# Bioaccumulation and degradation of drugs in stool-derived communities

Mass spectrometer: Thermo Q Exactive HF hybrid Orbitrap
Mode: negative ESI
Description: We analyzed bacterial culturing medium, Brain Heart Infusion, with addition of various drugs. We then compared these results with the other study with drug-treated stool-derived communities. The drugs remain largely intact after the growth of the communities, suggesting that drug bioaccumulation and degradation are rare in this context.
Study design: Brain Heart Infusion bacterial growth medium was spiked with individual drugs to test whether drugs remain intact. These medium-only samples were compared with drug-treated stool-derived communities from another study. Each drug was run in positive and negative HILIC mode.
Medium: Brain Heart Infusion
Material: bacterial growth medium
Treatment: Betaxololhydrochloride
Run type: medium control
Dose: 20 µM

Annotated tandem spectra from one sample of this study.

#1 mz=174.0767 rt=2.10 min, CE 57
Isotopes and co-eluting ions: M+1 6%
Abundant, >33% | 72.0446 [C3H6NO-] / 118.0502 [C4H8NO3- (C3H4O lost)] / 174.0768 [C7H12NO4- precursor]
Less abundant, 8-33% | 156.0659 [C7H10NO3- (H2O lost)] / 130.0866 [C6H12NO2- (CO2 lost)]
Low abundance, <8% | 112.0397 [C5H6NO2- (C2H6O2 lost)] / 98.0602 [C5H8NO- (C2H4O3 lost)] / 99.9249 / 79.0585
ID: The ion is C7H12NO4-. Class: Carboxylic acids and derivatives. (p = 1.00)

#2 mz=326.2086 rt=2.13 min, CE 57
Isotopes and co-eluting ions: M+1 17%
Abundant, >33% | 326.2088 [C16H28N3O4- precursor] / 130.0868 [C6H12NO2-]
Less abundant, 8-33% | 183.1496 [C10H19N2O-]
Low abundance, <8% | 185.1652 [C10H21N2O-] / 195.1132 [C10H15N2O2-] / 113.0711 [C5H9N2O-]
ID: C16H28N3O4-; most likely C16H29N3O4 as [M-H]-. No structure assigned. (p = 0.99).
Possible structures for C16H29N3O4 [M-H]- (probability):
- CCC(C)C(NC(=O)C1CCCN1C(=O)C(N)C(C)C)C(=O)O (10%)
- Diprotin B, CC(C)CC(NC(=O)C1CCCN1C(=O)C(N)C(C)C)C(=O)O (8%)
- something else (82%)

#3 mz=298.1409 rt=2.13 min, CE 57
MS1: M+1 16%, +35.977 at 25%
Abundant, >33% | 298.1408 [C13H20N3O5- precursor] / 88.0395 [C3H6NO2-]
Less abundant, 8-33% | 209.0928 [C10H13N2O3- (C3H7NO2 lost)]
Low abundance, <8% | 166.0869 [C9H12NO2-] / 254.1505 [C12H20N3O3- (CO2 lost)] / 143.1195 [C7H15N2O-] / 127.0505 [C5H7N2O2-] / 155.0822 [C7H11N2O2-] / 130.0862 [C6H12NO2-] / 82.0288 [C4H4NO-] / 215.7760 / 113.8498
ID: The ion is C13H20N3O5-. (p = 1.00)
